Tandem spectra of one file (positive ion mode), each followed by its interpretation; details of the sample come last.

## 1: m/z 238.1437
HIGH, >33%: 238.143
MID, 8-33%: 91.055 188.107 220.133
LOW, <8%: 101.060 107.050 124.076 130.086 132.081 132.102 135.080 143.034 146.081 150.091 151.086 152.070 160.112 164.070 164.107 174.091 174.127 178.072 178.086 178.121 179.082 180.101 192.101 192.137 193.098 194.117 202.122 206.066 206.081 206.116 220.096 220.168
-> Ion C13H20NO3+, likely [M+H]+ of C13H19NO3; structure open. tR 2.4 min.
Peak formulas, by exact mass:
  91.055 C7H7+
  101.060 C5H9O2+
  107.050 C7H7O+
  124.076 C7H10NO+
  130.086 C6H12NO2+
  132.081 C9H10N+
  132.102 C6H14NO2+
  146.081 C6H12NO3+ (C7H8 lost)
  150.091 C9H12NO+ (C4H8O2 lost)
  152.070 C8H10NO2+ (C5H10O lost)
  160.112 C11H14N+ (C2H6O3 lost)
  164.070 C9H10NO2+ (C4H10O lost)
  164.107 C10H14NO+ (C3H6O2 lost)
  174.091 C11H12NO+ (C2H8O2 lost)
  174.127 C12H16N+ (CH2O2 + H2O lost)
  178.086 C10H12NO2+ (C3H8O lost)
  180.101 C10H14NO2+ (C3H6O lost)
  188.107 C12H14NO+ (CH6O2 lost)
  202.122 C13H16NO+ (2 H2O lost)
  220.133 C13H18NO2+ (H2O lost)
  238.143 C13H20NO3+ (precursor)

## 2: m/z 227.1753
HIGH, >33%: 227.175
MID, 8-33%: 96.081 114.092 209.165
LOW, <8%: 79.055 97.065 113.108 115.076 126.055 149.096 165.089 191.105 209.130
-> Composition C12H23N2O2+; not identified further. tR 2.4 min.
Peak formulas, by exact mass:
  79.055 C6H7+
  96.081 C6H10N+
  97.065 C6H9O+
  113.108 C6H13N2+
  114.092 C6H12NO+
  115.076 C6H11O2+
  126.055 C6H8NO2+
  149.096 C10H13O+ (C2H10N2O lost)
  209.165 C12H21N2O+ (H2O lost)
  227.175 C12H23N2O2+ (precursor)

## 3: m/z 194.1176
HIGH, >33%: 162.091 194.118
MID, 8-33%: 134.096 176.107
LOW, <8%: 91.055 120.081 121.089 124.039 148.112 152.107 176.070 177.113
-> Ion C11H16NO2+, likely [M+H]+ of C11H15NO2; structure open. tR 2.4 min.
Peak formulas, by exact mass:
  91.055 C7H7+
  120.081 C8H10N+ (C3H6O2 lost)
  124.039 C6H6NO2+ (C5H10 lost)
  134.096 C9H12N+ (C2H4O2 lost)
  148.112 C10H14N+ (CH2O2 lost)
  152.107 C9H14NO+ (C2H2O lost)
  162.091 C10H12NO+ (CH4O lost)
  176.107 C11H14NO+ (H2O lost)
  194.118 C11H16NO2+ (precursor)

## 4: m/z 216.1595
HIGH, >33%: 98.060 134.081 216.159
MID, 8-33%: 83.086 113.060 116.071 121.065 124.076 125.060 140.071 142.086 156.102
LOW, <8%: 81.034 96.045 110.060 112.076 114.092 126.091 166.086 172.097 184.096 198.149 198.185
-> Ion C11H22NO3+, likely [M+H]+ of C11H21NO3; structure open. tR 2.4 min.
Peak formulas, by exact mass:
  81.034 C5H5O+
  83.086 C6H11+
  96.045 C5H6NO+
  98.060 C5H8NO+
  110.060 C6H8NO+
  112.076 C6H10NO+
  113.060 C6H9O2+
  114.092 C6H12NO+
  116.071 C5H10NO2+
  121.065 C8H9O+ (C3H13NO2 lost)
  126.091 C7H12NO+ (C4H10O2 lost)
  134.081 C5H12NO3+ (C6H10 lost)
  142.086 C7H12NO2+ (C4H10O lost)
  156.102 C8H14NO2+ (C3H8O lost)
  172.097 C8H14NO3+ (C3H8 lost)
  198.149 C11H20NO2+ (H2O lost)
  216.159 C11H22NO3+ (precursor)

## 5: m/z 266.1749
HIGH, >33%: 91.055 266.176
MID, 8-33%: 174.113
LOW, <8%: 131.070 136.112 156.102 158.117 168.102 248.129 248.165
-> Composition C15H24NO3+; not identified further. tR 2.4 min.
Peak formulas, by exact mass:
  91.055 C7H7+
  131.070 C6H11O3+
  136.112 C9H14N+
  156.102 C8H14NO2+
  158.117 C8H16NO2+
  168.102 C9H14NO2+ (C6H10O lost)
  174.113 C8H16NO3+ (C7H8 lost)
  248.165 C15H22NO2+ (H2O lost)
  266.176 C15H24NO3+ (precursor)

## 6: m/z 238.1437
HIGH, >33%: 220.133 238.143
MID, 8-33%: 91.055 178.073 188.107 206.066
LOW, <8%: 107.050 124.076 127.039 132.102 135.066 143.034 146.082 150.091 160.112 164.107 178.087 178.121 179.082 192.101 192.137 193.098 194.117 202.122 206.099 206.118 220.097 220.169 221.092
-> Ion C13H20NO3+, likely [M+H]+ of C13H19NO3; structure open. tR 2.5 min.
Peak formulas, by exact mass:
  91.055 C7H7+
  107.050 C7H7O+
  124.076 C7H10NO+
  127.039 C6H7O3+
  132.102 C6H14NO2+
  146.082 C6H12NO3+ (C7H8 lost)
  150.091 C9H12NO+ (C4H8O2 lost)
  160.112 C11H14N+ (C2H6O3 lost)
  164.107 C10H14NO+ (C3H6O2 lost)
  178.087 C10H12NO2+ (C3H8O lost)
  188.107 C12H14NO+ (CH6O2 lost)
  194.117 C11H16NO2+ (C2H4O lost)
  202.122 C13H16NO+ (2 H2O lost)
  206.118 C12H16NO2+ (CH4O lost)
  220.133 C13H18NO2+ (H2O lost)
  238.143 C13H20NO3+ (precursor)

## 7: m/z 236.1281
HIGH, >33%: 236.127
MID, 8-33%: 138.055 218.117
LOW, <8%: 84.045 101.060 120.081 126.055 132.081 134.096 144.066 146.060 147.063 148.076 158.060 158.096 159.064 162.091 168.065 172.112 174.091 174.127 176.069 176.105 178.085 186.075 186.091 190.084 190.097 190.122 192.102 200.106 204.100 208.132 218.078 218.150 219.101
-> Composition C13H18NO3+; not identified further. tR 2.5 min.
Peak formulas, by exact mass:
  84.045 C4H6NO+
  101.060 C5H9O2+
  120.081 C8H10N+
  126.055 C6H8NO2+
  132.081 C9H10N+
  134.096 C9H12N+
  138.055 C7H8NO2+ (C6H10O lost)
  144.066 C6H10NO3+ (C7H8 lost)
  146.060 C9H8NO+ (C4H10O2 lost)
  148.076 C9H10NO+ (C4H8O2 lost)
  158.060 C10H8NO+ (C3H10O2 lost)
  158.096 C11H12N+ (C2H6O3 lost)
  162.091 C10H12NO+ (C3H6O2 lost)
  168.065 C8H10NO3+ (C5H8 lost)
  172.112 C12H14N+ (CH2O2 + H2O lost)
  174.091 C11H12NO+ (C2H6O2 lost)
  174.127 C12H16N+ (CH2O3 lost)
  186.091 C12H12NO+ (CH6O2 lost)
  192.102 C11H14NO2+ (C2H4O lost)
  218.117 C13H16NO2+ (H2O lost)
  236.127 C13H18NO3+ (precursor)

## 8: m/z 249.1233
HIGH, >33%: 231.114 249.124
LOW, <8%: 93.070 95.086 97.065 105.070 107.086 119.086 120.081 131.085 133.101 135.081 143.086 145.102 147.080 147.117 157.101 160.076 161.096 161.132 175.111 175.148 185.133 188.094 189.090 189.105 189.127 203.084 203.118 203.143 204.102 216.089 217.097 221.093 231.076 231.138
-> Composition C13H17N2O3+; not identified further. tR 2.5 min.
Peak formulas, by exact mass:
  93.070 C7H9+
  95.086 C7H11+
  97.065 C6H9O+
  105.070 C8H9+
  107.086 C8H11+
  119.086 C9H11+
  120.081 C8H10N+
  131.085 C10H11+
  143.086 C11H11+
  147.080 C10H11O+
  147.117 C11H15+
  157.101 C12H13+ (CH4N2O3 lost)
  160.076 C10H10NO+ (C3H7NO2 lost)
  161.096 C11H13O+ (C2H4N2O2 lost)
  161.132 C12H17+ (CN2O3 lost)
  188.094 C11H12N2O+•
  189.090 C12H13O2+ (CH4N2O lost)
  203.118 C12H15N2O+ (CH2O2 lost)
  204.102 C12H14NO2+ (CH3NO lost)
  217.097 C12H13N2O2+ (CH4O lost)
  221.093 C11H13N2O3+ (C2H4 lost)
  231.114 C13H15N2O2+ (H2O lost)
  249.124 C13H17N2O3+ (precursor)

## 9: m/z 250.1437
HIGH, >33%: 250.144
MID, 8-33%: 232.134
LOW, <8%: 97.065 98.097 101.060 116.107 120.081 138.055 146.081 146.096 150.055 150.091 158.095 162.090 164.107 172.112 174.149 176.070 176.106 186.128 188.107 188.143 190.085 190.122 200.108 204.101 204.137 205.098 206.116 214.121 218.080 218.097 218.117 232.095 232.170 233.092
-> Composition C14H20NO3+; not identified further. tR 2.5 min.
Peak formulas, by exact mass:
  97.065 C6H9O+
  98.097 C6H12N+
  101.060 C5H9O2+
  116.107 C6H14NO+
  120.081 C8H10N+
  138.055 C7H8NO2+
  146.081 C6H12NO3+
  146.096 C10H12N+
  150.055 C8H8NO2+
  150.091 C9H12NO+
  164.107 C10H14NO+ (C4H6O2 lost)
  172.112 C12H14N+ (C2H6O3 lost)
  176.070 C10H10NO2+ (C4H10O lost)
  186.128 C13H16N+ (CH2O2 + H2O lost)
  188.107 C12H14NO+ (C2H6O2 lost)
  188.143 C13H18N+ (CH2O3 lost)
  190.122 C12H16NO+ (C2H4O2 lost)
  200.108 C13H14NO+ (CH6O2 lost)
  204.101 C12H14NO2+ (C2H6O lost)
  218.117 C13H16NO2+ (CH4O lost)
  232.134 C14H18NO2+ (H2O lost)
  250.144 C14H20NO3+ (precursor)

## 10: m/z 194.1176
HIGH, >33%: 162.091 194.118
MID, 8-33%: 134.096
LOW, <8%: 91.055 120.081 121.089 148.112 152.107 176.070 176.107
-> Ion C11H16NO2+, likely [M+H]+ of C11H15NO2; structure open. tR 2.5 min.
Peak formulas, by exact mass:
  91.055 C7H7+
  120.081 C8H10N+ (C3H6O2 lost)
  134.096 C9H12N+ (C2H4O2 lost)
  148.112 C10H14N+ (CH2O2 lost)
  152.107 C9H14NO+ (C2H2O lost)
  162.091 C10H12NO+ (CH4O lost)
  176.107 C11H14NO+ (H2O lost)
  194.118 C11H16NO2+ (precursor)

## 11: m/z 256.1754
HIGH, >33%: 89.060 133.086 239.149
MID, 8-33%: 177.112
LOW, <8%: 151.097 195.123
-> Best structure, with high confidence: pentaethylene glycol, OCCOCCOCCOCCOCCO (C10H22O6, [M+NH4]+). Class: Organooxygen compounds. tR 2.5 min.
Peak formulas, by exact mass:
  89.060 C4H9O2+ (*CCOCCO)
  151.097 C6H15O4+ (*OCCOCCOCCO)
  177.112 C8H17O4+ (*CCOCCOCCOCCO)
  195.123 C8H19O5+ (*OCCOCCOCCOCCO)
  239.149 C10H23O6+ (NH3 lost)
Chance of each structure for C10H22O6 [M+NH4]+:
  0.91 pentaethylene glycol, OCCOCCOCCOCCOCCO
  0.09 something else

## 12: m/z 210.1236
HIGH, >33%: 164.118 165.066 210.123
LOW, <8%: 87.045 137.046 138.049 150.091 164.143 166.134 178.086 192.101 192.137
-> Ion C10H16N3O2+, likely [M+H]+ of C10H15N3O2; structure open. tR 2.6 min.
Peak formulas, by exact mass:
  87.045 C4H7O2+
  150.091 C9H12NO+ (CH4N2O lost)
  164.118 C9H14N3+ (CH2O2 lost)
  165.066 C8H9N2O2+ (C2H7N lost)
  166.134 C9H16N3+ (CO2 lost)
  210.123 C10H16N3O2+ (precursor)

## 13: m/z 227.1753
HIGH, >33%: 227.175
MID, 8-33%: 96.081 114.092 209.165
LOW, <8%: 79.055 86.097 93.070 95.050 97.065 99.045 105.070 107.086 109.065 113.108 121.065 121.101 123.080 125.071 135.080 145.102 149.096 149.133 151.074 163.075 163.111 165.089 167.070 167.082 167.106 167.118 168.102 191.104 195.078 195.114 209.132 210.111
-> Composition C12H23N2O2+; not identified further. tR 2.6 min.
Peak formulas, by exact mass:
  79.055 C6H7+
  86.097 C5H12N+
  93.070 C7H9+
  95.050 C6H7O+
  96.081 C6H10N+
  97.065 C6H9O+
  99.045 C5H7O2+
  105.070 C8H9+
  107.086 C8H11+
  109.065 C7H9O+
  113.108 C6H13N2+
  114.092 C6H12NO+
  121.065 C8H9O+
  123.080 C8H11O+
  125.071 C6H9N2O+
  149.096 C10H13O+ (C2H10N2O lost)
  149.133 C11H17+ (CH6N2O2 lost)
  163.111 C11H15O+ (CH8N2O lost)
  167.106 C10H15O2+ (C2H8N2 lost)
  167.118 C9H15N2O+ (C3H8O lost)
  168.102 C9H14NO2+ (C3H9N lost)
  209.165 C12H21N2O+ (H2O lost)
  227.175 C12H23N2O2+ (precursor)

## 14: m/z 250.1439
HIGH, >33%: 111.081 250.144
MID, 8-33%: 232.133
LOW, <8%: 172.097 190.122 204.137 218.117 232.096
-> Composition C14H20NO3+; not identified further. tR 2.6 min.
Peak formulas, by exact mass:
  111.081 C7H11O+
  172.097 C8H14NO3+ (C6H6 lost)
  190.122 C12H16NO+ (C2H4O2 lost)
  218.117 C13H16NO2+ (CH4O lost)
  232.133 C14H18NO2+ (H2O lost)
  250.144 C14H20NO3+ (precursor)

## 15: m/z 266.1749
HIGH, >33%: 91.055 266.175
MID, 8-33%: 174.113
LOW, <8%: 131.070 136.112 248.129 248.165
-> Composition C15H24NO3+; not identified further. tR 2.6 min.
Peak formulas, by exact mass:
  91.055 C7H7+
  131.070 C6H11O3+
  136.112 C9H14N+
  174.113 C8H16NO3+ (C7H8 lost)
  248.165 C15H22NO2+ (H2O lost)
  266.175 C15H24NO3+ (precursor)

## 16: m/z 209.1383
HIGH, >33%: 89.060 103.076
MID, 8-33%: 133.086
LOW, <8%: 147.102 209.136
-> Composition C9H21O5+; not identified further. Class: Organooxygen compounds. tR 2.7 min.
Peak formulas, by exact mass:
  89.060 C4H9O2+
  103.076 C5H11O2+
  147.102 C7H15O3+ (C2H6O2 lost)
  209.136 C9H21O5+ (precursor)

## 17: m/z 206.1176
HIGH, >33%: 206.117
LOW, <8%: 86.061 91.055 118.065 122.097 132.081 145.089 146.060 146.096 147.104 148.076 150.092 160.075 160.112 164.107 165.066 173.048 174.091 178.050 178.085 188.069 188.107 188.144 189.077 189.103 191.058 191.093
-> Composition C12H16NO2+; not identified further. tR 2.7 min.
Peak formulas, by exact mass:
  86.061 C4H8NO+
  91.055 C7H7+
  118.065 C8H8N+ (C4H8O2 lost)
  122.097 C8H12N+ (C4H4O2 lost)
  132.081 C9H10N+ (C3H6O2 lost)
  146.060 C9H8NO+ (C3H8O lost)
  146.096 C10H12N+ (C2H4O2 lost)
  147.104 C10H13N+•
  148.076 C9H10NO+ (C3H6O lost)
  150.092 C9H12NO+ (C3H4O lost)
  160.075 C10H10NO+ (C2H6O lost)
  160.112 C11H14N+ (CH2O2 lost)
  164.107 C10H14NO+ (C2H2O lost)
  174.091 C11H12NO+ (CH4O lost)
  188.107 C12H14NO+ (H2O lost)
  206.117 C12H16NO2+ (precursor)

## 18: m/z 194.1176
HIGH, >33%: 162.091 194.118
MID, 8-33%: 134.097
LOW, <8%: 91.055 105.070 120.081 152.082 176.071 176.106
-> Ion C11H16NO2+, likely [M+H]+ of C11H15NO2; structure open. tR 2.7 min.
Peak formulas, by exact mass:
  91.055 C7H7+
  105.070 C8H9+ (C3H7NO2 lost)
  120.081 C8H10N+ (C3H6O2 lost)
  134.097 C9H12N+ (C2H4O2 lost)
  162.091 C10H12NO+ (CH4O lost)
  176.106 C11H14NO+ (H2O lost)
  194.118 C11H16NO2+ (precursor)

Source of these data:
Source given for the study: environmental samples
Mass spectrometer: Q Exactive
Preparation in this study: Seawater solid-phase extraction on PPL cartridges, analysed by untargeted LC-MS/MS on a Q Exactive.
Extract: PPL solid-phase extraction
Material: coastal sea water DOM
Project: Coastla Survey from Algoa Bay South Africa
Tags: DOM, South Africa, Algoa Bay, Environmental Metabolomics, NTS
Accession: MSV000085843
